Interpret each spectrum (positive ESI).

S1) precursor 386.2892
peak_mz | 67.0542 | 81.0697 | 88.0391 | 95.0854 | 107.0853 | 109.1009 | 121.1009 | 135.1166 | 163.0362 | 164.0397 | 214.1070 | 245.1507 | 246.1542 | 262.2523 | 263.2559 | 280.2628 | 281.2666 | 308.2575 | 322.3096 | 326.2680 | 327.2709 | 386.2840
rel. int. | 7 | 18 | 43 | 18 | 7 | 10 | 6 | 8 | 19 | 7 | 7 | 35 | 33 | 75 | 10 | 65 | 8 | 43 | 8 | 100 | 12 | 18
ann | C5H7+ | C6H9+ | C3H6NO2+ | C7H11+ | C8H11+ | C8H13+ | - | C10H15+ | - | - | C10H16NO4+ loss of C11H24O | - | - | C18H32N+ loss of C3H8O5 | - | C18H34NO+ loss of C3H6O4 | - | C19H34NO2+ loss of C2H6O3 | - | C19H36NO3+ loss of C2H4O2 | - | -
Call: C21H40NO5+; most likely C21H39NO5 as [M+H]+. No structure assigned. (p = 0.92). tR 321 s.

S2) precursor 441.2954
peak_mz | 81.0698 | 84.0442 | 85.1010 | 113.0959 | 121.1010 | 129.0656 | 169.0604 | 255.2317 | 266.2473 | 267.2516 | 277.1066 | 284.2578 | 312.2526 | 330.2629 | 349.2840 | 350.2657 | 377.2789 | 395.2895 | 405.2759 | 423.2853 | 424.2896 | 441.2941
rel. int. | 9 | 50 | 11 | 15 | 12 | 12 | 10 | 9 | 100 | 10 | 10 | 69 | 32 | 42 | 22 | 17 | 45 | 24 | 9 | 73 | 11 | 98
ann | C6H9+ | C4H6NO+ | C6H13+ | C7H13O+ | - | C5H9N2O2+ | C7H9N2O3+ | C16H31O2+ loss of C7H10N2O4 | C17H32NO+ loss of C6H9NO5 | - | - | C17H34NO2+ loss of C6H7NO4 | C18H34NO3+ loss of C5H7NO3 | C18H36NO4+ loss of C5H5NO2 | C21H37N2O2+ loss of C2H4O4 | - | C22H37N2O3+ loss of CH2O2 + H2O | C22H39N2O4+ loss of CH2O2 | - | C23H39N2O5+ loss of H2O | - | C23H41N2O6+ precursor
Call: C23H41N2O6+; most likely C23H40N2O6 as [M+H]+. No structure assigned. (p = 0.78). tR 330 s.

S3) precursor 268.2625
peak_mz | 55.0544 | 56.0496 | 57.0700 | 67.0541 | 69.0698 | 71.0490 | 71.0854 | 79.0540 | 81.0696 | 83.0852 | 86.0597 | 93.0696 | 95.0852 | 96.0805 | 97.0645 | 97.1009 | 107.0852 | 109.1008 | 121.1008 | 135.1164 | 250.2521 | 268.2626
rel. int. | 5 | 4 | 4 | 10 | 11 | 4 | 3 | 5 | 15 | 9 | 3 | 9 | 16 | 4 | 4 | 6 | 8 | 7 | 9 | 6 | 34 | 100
ann | C4H7+ | C3H6N+ | C4H9+ | C5H7+ | C5H9+ loss of C12H25NO | C4H7O+ loss of C13H27N | C5H11+ loss of C12H23NO | C6H7+ loss of C11H27NO | C6H9+ loss of C11H25NO | C6H11+ loss of C11H23NO | C4H8NO+ loss of C13H26 | C7H9+ loss of C10H25NO | C7H11+ loss of C10H23NO | C6H10N+ loss of C11H24O | C6H9O+ loss of C11H25N | C7H13+ loss of C10H21NO | C8H11+ loss of C9H23NO | C8H13+ loss of C9H21NO | - | C10H15+ loss of C7H19NO | C17H32N+ loss of H2O | C17H34NO+ precursor
Call: Composition C17H34NO+; not identified further. (p = 1.00). tR 333 s.

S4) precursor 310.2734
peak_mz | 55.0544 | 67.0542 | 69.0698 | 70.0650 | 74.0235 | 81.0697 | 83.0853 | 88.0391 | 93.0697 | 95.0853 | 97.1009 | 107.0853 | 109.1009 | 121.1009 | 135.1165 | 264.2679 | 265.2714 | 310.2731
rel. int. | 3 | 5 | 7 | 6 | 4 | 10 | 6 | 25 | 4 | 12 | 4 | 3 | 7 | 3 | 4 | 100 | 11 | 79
ann | C4H7+ | C5H7+ | C5H9+ | - | - | C6H9+ | C6H11+ | C3H6NO2+ | - | C7H11+ | C7H13+ | - | - | - | - | C18H34N+ loss of CH2O2 | - | C19H36NO2+ precursor
Call: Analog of *NCC(=O)O with * = one 18:1 alkyl chain; mass difference -16.0313, -CH4. 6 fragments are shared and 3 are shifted. Ion C19H36NO2+, neutral C19H35NO2. Treat the relationship as a lead only. tR 339 s.

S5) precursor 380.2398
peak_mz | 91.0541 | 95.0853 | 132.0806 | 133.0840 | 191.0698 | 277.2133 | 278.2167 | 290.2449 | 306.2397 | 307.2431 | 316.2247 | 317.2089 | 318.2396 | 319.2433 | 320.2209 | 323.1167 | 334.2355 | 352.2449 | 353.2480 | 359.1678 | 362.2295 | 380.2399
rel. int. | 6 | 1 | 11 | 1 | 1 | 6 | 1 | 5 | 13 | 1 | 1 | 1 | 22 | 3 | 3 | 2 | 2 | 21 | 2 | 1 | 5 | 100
ann | C7H7+ | C7H11+ | C9H10N+ | - | C11H11O3+ loss of C8H24NNaO2 | C16H30NaO2+ loss of C3H5NO3 | - | C17H33NNaO+ loss of C2H2O4 | C17H33NNaO2+ loss of C2H2O3 | - | C18H31NNaO2+ loss of CH2O2 + H2O | C18H30NaO3+ loss of CH5NO2 | C18H33NNaO2+ loss of CH2O3 | - | C19H30NO3+ loss of H5NaO2 | - | C18H33NNaO3+ loss of CH2O2 | C18H35NNaO4+ loss of CO | - | - | C19H33NNaO4+ loss of H2O | C19H35NNaO5+ precursor
Call: C19H35NNaO5+; most likely C19H35NO5 as [M+Na]+. No structure assigned. (p = 0.97). tR 346 s.

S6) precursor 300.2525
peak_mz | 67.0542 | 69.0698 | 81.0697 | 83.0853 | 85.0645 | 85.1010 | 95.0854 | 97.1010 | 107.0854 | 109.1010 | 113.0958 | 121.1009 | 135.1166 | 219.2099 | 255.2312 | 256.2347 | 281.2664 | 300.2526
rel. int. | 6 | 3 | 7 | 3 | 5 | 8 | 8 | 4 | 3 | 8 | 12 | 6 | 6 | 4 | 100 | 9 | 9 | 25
ann | C5H7+ | - | C6H9+ | - | C5H9O+ | C6H13+ | C7H11+ | C7H13+ | - | C8H13+ loss of C9H21NO3 | C7H13O+ loss of C10H21NO2 | - | C10H15+ loss of C7H19NO3 | - | C16H31O2+ loss of CH3NO | - | - | C17H34NO3+ precursor
Call: Composition C17H34NO3+; not identified further. (p = 0.98). tR 351 s.

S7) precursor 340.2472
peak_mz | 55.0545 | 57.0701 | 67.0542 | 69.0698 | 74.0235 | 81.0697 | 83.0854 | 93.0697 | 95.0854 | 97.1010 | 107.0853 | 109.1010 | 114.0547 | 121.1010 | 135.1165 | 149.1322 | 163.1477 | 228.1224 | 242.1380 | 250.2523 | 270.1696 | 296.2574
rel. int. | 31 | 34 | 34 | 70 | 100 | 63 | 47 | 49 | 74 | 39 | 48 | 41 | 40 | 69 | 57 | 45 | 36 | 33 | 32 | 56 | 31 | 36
ann | C4H7+ | C4H9+ | C5H7+ | C5H9+ | C2H4NO2+ | C6H9+ | C6H11+ | C7H9+ | C7H11+ | C7H13+ | C8H11+ | C8H13+ | C5H8NO2+ | - | C10H15+ | C11H17+ loss of C8H17NO4 | C12H19+ loss of C7H15NO4 | C11H18NO4+ loss of C8H16 | C12H20NO4+ loss of C7H14 | C17H32N+ loss of C2H2O4 | C14H24NO4+ loss of C5H10 | C18H34NO2+ loss of CO2
Call: Composition C19H34NO4+; not identified further. (p = 0.98). tR 359 s.

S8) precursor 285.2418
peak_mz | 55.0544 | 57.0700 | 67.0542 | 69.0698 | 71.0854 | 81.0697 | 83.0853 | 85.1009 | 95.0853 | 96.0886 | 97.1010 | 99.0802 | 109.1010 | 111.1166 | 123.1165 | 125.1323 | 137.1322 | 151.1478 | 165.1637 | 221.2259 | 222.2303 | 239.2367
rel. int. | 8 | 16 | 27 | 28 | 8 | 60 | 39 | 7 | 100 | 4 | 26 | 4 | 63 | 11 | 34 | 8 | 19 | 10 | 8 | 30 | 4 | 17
ann | C4H7+ | C4H9+ | C5H7+ | C5H9+ | C5H11+ | C6H9+ | C6H11+ | C6H13+ | C7H11+ loss of C10H22O3 | - | C7H13+ loss of C10H20O3 | - | C8H13+ loss of C9H20O3 | C8H15+ loss of C9H18O3 | C9H15+ loss of C8H18O3 | C9H17+ loss of C8H16O3 | C10H17+ loss of C7H16O3 | C11H19+ loss of C6H14O3 | C12H21+ loss of C5H12O3 | C16H29+ loss of CH2O2 + H2O | - | C16H31O+ loss of CH2O2
Call: Composition C17H33O3+; not identified further. (p = 0.99). tR 360 s.

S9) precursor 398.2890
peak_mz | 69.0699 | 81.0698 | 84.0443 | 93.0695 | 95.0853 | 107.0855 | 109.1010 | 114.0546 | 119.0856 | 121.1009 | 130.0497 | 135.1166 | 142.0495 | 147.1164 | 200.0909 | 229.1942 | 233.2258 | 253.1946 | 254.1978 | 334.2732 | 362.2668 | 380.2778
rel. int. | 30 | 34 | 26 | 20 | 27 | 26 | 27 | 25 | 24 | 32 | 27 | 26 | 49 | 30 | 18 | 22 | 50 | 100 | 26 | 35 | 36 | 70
ann | C5H9+ | C6H9+ | C4H6NO+ | C7H9+ | C7H11+ | C8H11+ | C8H13+ | C5H8NO2+ | C9H11+ | - | C5H8NO3+ | C10H15+ | C6H8NO3+ | C11H15+ | C9H14NO4+ loss of C13H26O | - | C17H29+ loss of C5H11NO5 | C19H25+ loss of C3H15NO5 | - | C21H36NO2+ loss of CH2O2 + H2O | - | C22H38NO4+ loss of H2O
Call: C22H40NO5+; most likely C22H39NO5 as [M+H]+. No structure assigned. (p = 0.84). tR 360 s.

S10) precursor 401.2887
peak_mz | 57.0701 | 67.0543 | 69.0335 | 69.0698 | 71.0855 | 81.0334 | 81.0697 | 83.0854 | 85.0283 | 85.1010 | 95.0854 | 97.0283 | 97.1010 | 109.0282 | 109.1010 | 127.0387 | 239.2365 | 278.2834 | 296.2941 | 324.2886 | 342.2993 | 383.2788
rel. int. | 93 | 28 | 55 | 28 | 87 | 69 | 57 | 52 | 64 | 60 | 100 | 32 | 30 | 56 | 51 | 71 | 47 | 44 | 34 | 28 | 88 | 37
ann | C4H9+ | C5H7+ | C4H5O+ | C5H9+ | C5H11+ | C5H5O+ | C6H9+ | C6H11+ | C4H5O2+ | C6H13+ | C7H11+ | C5H5O2+ | C7H13+ | C6H5O2+ | C8H13+ | C6H7O3+ | C16H31O+ loss of C6H10O5 | - | - | - | - | C22H39O5+ loss of H2O
Call: Composition C22H41O6+; not identified further. (p = 1.00). tR 374 s.

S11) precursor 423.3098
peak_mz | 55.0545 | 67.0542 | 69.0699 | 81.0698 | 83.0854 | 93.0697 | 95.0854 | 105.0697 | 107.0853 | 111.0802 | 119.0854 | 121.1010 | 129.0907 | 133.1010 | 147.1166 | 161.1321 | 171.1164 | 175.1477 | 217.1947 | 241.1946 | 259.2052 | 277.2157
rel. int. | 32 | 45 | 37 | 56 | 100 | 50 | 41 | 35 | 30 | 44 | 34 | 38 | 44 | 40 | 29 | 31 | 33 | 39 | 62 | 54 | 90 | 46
ann | C4H7+ | C5H7+ | C5H9+ | C6H9+ | C6H11+ | C7H9+ | C7H11+ | C8H9+ | C8H11+ | C7H11O+ | C9H11+ | - | C7H13O2+ | C10H13+ | C11H15+ | C12H17+ | C13H15+ | C13H19+ | C16H25+ | - | C18H27O+ loss of C7H16O4 | C18H29O2+ loss of C7H14O3
Call: C25H43O5+; most likely C25H42O5 as [M+H]+. No structure assigned. (p = 0.82). tR 375 s.

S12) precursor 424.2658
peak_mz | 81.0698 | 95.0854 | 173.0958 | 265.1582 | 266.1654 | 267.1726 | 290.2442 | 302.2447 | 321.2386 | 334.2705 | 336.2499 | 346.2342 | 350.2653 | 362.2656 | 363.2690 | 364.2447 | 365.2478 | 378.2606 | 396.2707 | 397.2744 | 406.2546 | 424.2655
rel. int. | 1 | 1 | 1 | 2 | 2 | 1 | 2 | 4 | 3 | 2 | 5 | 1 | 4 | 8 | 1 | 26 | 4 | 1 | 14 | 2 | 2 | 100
ann | C6H9+ | C7H11+ | C12H13O+ | - | - | - | C17H33NNaO+ loss of C4H6O5 | C18H33NNaO+ loss of C3H6O5 | C18H34NaO3+ loss of C3H5NO3 | C19H37NNaO2+ loss of C2H2O4 | C18H35NNaO3+ loss of C3H4O3 | C19H33NNaO3+ loss of C2H6O3 | C19H37NNaO3+ loss of C2H2O3 | C20H37NNaO3+ loss of CH2O3 | - | C19H35NNaO4+ loss of C2H4O2 | - | C20H37NNaO4+ loss of CH2O2 | C20H39NNaO5+ loss of CO | - | C21H37NNaO5+ loss of H2O | C21H39NNaO6+ precursor
Call: C21H39NNaO6+; most likely C21H39NO6 as [M+Na]+. No structure assigned. (p = 0.99). tR 385 s.

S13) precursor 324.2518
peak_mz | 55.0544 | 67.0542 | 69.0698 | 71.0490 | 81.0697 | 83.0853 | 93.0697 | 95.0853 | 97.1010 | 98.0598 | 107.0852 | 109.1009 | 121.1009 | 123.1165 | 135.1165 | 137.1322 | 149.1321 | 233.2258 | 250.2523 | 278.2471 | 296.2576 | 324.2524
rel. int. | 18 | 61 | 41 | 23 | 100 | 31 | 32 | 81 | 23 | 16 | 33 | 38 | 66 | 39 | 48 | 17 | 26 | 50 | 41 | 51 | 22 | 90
ann | C4H7+ | C5H7+ | C5H9+ | C4H7O+ | C6H9+ | C6H11+ | C7H9+ | C7H11+ | C7H13+ | C5H8NO+ | C8H11+ | C8H13+ | - | C9H15+ | C10H15+ loss of C9H19NO3 | C10H17+ loss of C9H17NO3 | C11H17+ loss of C8H17NO3 | C17H29+ loss of C2H5NO3 | C17H32N+ loss of C2H2O3 | C18H32NO+ loss of CH2O2 | C18H34NO2+ loss of CO | C19H34NO3+ precursor
Call: Composition C19H34NO3+; not identified further. (p = 0.95). tR 385 s.

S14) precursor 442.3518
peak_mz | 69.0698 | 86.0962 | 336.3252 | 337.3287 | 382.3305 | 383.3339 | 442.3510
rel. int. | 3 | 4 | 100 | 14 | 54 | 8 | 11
ann | - | C5H12N+ | C22H42NO+ loss of C3H6O4 | - | C23H44NO3+ loss of C2H4O2 | - | C25H48NO5+ precursor
Call: C25H48NO5+; most likely C25H47NO5 as [M+H]+. No structure assigned. (p = 0.86). tR 386 s.

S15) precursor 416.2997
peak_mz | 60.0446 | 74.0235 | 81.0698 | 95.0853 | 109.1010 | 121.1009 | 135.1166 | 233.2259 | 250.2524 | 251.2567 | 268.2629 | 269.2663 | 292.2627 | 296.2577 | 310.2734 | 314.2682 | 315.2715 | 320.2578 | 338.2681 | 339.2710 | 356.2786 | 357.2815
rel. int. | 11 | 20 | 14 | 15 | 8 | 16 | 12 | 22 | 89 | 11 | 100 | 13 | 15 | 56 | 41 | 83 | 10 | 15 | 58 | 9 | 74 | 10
ann | C2H6NO+ | C2H4NO2+ | C6H9+ | C7H11+ | C8H13+ | - | C10H15+ | C17H29+ loss of C5H13NO6 | C17H32N+ loss of C5H10O6 | - | C17H34NO+ loss of C5H8O5 | - | C19H34NO+ loss of C3H8O5 | C18H34NO2+ loss of C4H8O4 | C19H36NO2+ loss of C3H6O4 | C18H36NO3+ loss of C4H6O3 | - | C20H34NO2+ loss of C2H8O4 | C20H36NO3+ loss of C2H6O3 | - | C20H38NO4+ loss of C2H4O2 | -
Call: C22H42NO6+; most likely C22H41NO6 as [M+H]+. No structure assigned. (p = 0.99). tR 388 s.

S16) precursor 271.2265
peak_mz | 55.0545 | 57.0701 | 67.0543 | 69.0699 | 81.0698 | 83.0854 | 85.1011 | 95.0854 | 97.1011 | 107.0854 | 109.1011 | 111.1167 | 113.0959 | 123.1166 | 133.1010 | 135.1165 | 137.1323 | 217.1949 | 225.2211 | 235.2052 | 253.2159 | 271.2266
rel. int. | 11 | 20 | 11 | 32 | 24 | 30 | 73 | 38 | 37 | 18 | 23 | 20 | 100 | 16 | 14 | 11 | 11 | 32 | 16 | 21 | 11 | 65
ann | C4H7+ | C4H9+ | C5H7+ | C5H9+ | C6H9+ loss of C10H22O3 | C6H11+ loss of C10H20O3 | C6H13+ loss of C10H18O3 | C7H11+ loss of C9H20O3 | C7H13+ loss of C9H18O3 | C8H11+ loss of C8H20O3 | C8H13+ loss of C8H18O3 | C8H15+ loss of C8H16O3 | C7H13O+ loss of C9H18O2 | C9H15+ loss of C7H16O3 | C10H13+ loss of C6H18O3 | C10H15+ loss of C6H16O3 | C10H17+ loss of C6H14O3 | C16H25+ loss of 3 H2O | C15H29O+ loss of CH2O2 | C16H27O+ loss of 2 H2O | C16H29O2+ loss of H2O | C16H31O3+ precursor
Call: C16H31O3+; most likely C16H30O3 as [M+H]+. No structure assigned. (p = 0.88). tR 396 s.

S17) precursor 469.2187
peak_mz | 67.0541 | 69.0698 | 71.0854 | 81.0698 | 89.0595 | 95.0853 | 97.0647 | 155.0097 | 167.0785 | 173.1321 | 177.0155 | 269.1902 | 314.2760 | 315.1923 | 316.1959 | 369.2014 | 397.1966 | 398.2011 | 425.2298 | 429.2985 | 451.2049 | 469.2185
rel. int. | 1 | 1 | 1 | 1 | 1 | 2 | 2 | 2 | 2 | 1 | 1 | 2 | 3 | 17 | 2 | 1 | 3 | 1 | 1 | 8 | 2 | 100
ann | C5H7+ | C5H9+ | C5H11+ | C6H9+ | - | C7H11+ | C6H9O+ | - | - | C13H17+ | C7H6NaO4+ | C19H25O+ | - | C18H28NaO3+ loss of C7H6O4 | - | - | C22H30NaO5+ loss of C3H4O2 | - | C24H34NaO5+ loss of CO2 | - | - | C25H34NaO7+ precursor
Call: C25H34NaO7+; most likely C25H34O7 as [M+Na]+. No structure assigned. (p = 0.95). tR 399 s.

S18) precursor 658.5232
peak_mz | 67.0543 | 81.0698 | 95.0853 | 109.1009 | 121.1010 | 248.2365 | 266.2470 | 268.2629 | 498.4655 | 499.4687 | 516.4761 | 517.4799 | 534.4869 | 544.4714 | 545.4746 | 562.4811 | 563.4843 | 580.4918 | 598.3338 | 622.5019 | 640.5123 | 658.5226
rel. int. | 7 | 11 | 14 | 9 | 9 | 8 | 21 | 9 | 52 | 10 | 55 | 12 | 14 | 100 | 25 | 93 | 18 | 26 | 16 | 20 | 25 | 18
ann | C5H7+ | C6H9+ | C7H11+ | C8H13+ | - | C17H30N+ | C17H32NO+ | C17H34NO+ | C34H60NO+ loss of C3H12O7 | - | C34H62NO2+ loss of C3H10O6 | - | C34H64NO3+ loss of C3H8O5 | C35H62NO3+ loss of C2H10O5 | - | C35H64NO4+ loss of C2H8O4 | - | C35H66NO5+ loss of C2H6O3 | - | C37H68NO6+ loss of 2 H2O | C37H70NO7+ loss of H2O | C37H72NO8+ precursor
Call: C37H72NO8+; most likely C37H71NO8 as [M+H]+. No structure assigned. (p = 0.82). tR 404 s.

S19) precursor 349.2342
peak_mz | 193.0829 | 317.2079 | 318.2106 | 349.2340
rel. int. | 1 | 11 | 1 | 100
ann | C9H14NaO3+ loss of C10H20O | C18H30NaO3+ loss of CH4O | - | C19H34NaO4+ precursor
Call: Composition C19H34NaO4+; not identified further. (p = 0.91). tR 406 s.
Chance of each structure for C19H34O4 [M+Na]+: CCC(C)C(CC=CCC1CC1CC(O)C(CC)C(=O)O)OC (14%) | CCC(C)C(CC1CC1CC=CCC(O)C(CC)C(=O)O)OC (6%) | something else (80%)

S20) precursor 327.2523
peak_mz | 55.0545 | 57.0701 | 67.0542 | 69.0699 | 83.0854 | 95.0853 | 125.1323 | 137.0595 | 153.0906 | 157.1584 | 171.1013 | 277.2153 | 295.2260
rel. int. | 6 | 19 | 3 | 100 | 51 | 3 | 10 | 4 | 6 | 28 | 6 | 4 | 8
ann | C4H7+ | C4H9+ | - | C5H9+ | C6H11+ | - | C9H17+ | C8H9O2+ loss of C11H26O2 | C9H13O2+ loss of C10H22O2 | C10H21O+ loss of C9H14O3 | C9H15O3+ loss of C10H20O | C18H29O2+ loss of CH6O2 | C18H31O3+ loss of CH4O
Call: Composition C19H35O4+; not identified further. (p = 0.99). tR 407 s.

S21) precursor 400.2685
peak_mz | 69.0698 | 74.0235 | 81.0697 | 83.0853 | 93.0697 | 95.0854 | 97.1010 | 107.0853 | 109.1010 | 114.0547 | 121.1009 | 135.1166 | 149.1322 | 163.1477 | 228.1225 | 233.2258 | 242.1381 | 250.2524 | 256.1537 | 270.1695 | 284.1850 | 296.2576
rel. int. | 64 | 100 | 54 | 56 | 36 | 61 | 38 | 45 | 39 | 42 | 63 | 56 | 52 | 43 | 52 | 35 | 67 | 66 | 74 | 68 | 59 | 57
ann | C5H9+ | C2H4NO2+ | C6H9+ | C6H11+ | C7H9+ | C7H11+ | C7H13+ | C8H11+ | C8H13+ | C5H8NO2+ | - | C10H15+ | C11H17+ | C12H19+ | C11H18NO4+ loss of C10H20O2 | C17H29+ loss of C4H9NO6 | C12H20NO4+ loss of C9H18O2 | C17H32N+ loss of C4H6O6 | C13H22NO4+ loss of C8H16O2 | C14H24NO4+ loss of C7H14O2 | C15H26NO4+ loss of C6H12O2 | C18H34NO2+ loss of C3H4O4
Call: Composition C21H38NO6+; not identified further. (p = 0.96). tR 410 s.

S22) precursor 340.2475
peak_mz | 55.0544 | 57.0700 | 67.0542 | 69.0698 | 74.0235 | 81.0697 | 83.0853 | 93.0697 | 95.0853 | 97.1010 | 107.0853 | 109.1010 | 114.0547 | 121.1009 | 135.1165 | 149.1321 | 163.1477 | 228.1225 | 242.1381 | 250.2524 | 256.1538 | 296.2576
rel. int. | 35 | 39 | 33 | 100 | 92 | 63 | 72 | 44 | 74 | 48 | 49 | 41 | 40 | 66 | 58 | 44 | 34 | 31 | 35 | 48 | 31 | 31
ann | C4H7+ | C4H9+ | C5H7+ | C5H9+ | C2H4NO2+ | C6H9+ | C6H11+ | C7H9+ | C7H11+ | C7H13+ | C8H11+ | C8H13+ | C5H8NO2+ | - | C10H15+ | C11H17+ loss of C8H17NO4 | C12H19+ loss of C7H15NO4 | C11H18NO4+ loss of C8H16 | C12H20NO4+ loss of C7H14 | C17H32N+ loss of C2H2O4 | C13H22NO4+ loss of C6H12 | C18H34NO2+ loss of CO2
Call: Composition C19H34NO4+; not identified further. (p = 0.98). tR 411 s.

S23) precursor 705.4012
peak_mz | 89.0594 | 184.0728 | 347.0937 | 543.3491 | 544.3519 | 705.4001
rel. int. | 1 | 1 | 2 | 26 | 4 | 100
ann | - | - | C12H20NaO10+ | C27H52NaO9+ loss of C6H10O5 | - | C33H62NaO14+ precursor
Call: C33H62NaO14+; most likely C33H62O14 as [M+Na]+. No structure assigned. Likely class: Glycerolipids. (p = 0.99). tR 416 s.

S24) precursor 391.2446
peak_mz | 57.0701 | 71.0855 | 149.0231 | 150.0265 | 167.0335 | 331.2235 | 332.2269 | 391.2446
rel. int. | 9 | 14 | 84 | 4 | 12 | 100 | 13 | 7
ann | C4H9+ | C5H11+ | C8H5O3+ | - | C8H7O4+ | C19H32NaO3+ loss of C2H4O2 | - | C21H36NaO5+ precursor
Call: C21H36NaO5+; most likely C21H36O5 as [M+Na]+. No structure assigned. (p = 0.92). tR 419 s.
Chance of each structure for C21H36O5 [M+Na]+: 1,2r-diacetoxy-4r-hydroxy-n-heptadeca-16-yne, C#CCCCCCCCCCCCC(O)CC(COC(C)=O)OC(C)=O (10%) | [(2R,4R)-2-acetyloxy-1-hydroxyheptadec-16-yn-4-yl] acetate, C#CCCCCCCCCCCCC(CC(CO)OC(C)=O)OC(C)=O (10%) | 1,4r-diacetoxy-2r-hydroxy-n-heptadec-16-yne, C#CCCCCCCCCCCCC(CC(O)COC(C)=O)OC(C)=O (4%) | something else (76%)

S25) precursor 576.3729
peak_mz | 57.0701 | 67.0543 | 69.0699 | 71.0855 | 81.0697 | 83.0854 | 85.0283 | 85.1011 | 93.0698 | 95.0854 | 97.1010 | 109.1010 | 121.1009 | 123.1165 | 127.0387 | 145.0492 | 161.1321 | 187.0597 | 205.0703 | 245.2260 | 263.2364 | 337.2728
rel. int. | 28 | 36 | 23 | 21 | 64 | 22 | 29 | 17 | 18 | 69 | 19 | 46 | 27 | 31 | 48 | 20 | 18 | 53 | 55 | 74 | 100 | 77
ann | C4H9+ | C5H7+ | C5H9+ | C5H11+ | C6H9+ | C6H11+ | C4H5O2+ | C6H13+ | C7H9+ | C7H11+ | C7H13+ | C8H13+ | - | C9H15+ | C6H7O3+ | C6H9O4+ | C12H17+ | C8H11O5+ | C8H13O6+ | C18H29+ | C18H31O+ | C21H37O3+
Call: C29H54NO10+; most likely C29H50O10 as [M+NH4]+. No structure assigned. Likely class: Glycerolipids. (p = 0.99). tR 422 s.
Chance of each structure for C29H50O10 [M+NH4]+: CCCCCC=CCC=CCCCCCCCC(=O)OCC(O)COC1OC(COC(C)=O)C(O)C(O)C1O (in silico) (19%) | something else (81%)

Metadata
Sample origin: Alternaria
MS platform: Q Exactive
Preparation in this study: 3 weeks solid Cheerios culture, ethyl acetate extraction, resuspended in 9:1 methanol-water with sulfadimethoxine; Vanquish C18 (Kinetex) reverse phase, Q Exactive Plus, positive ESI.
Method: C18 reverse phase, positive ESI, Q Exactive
Extract: ethyl acetate
Material: fungal culture extract
Time: 3 weeks
Title: Chemical and Genetic Fungal Diversity
Keywords: LCMS, ALTERNARIA
MassIVE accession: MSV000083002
